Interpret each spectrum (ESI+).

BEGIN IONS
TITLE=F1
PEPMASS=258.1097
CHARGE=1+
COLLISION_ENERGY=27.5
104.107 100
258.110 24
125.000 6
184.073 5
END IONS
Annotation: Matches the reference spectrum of Glycero-3-phosphocholine. Formula C8H20NO6P, ion [M+H]+, structure C(C[N+](C)(C)C)OP(=O)([O-])OCC(O)CO. Stereochemistry is not determined. Eluted at 175 s.

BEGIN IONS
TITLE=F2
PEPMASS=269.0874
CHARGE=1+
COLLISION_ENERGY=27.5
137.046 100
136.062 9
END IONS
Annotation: Composition C10H13N4O5+; not identified further. (p = 0.99). Eluted at 170 s.
Candidates for C10H12N4O5 [M+H]+, with the chance of each: Inosine, O=c1nc[nH]c2c1ncn2C1OC(CO)C(O)C1O, p=14% | Allopurinol riboside, OCC1OC(n2ncc3c(O)ncnc32)C(O)C1O, p=11% | not listed, p=75%

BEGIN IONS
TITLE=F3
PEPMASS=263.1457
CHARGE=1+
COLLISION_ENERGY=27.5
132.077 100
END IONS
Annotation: Composition C8H19N6O4+; not identified further. Class: Carboxylic acids and derivatives. (p = 1.00). Eluted at 170 s.

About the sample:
MS platform: Thermo Q Exactive Orbitrap
Method: positive mode
Run type: pooled QC
Sample: sample source: Heart; material: Heart; genotype: CHCHD10 S55L Het
Title: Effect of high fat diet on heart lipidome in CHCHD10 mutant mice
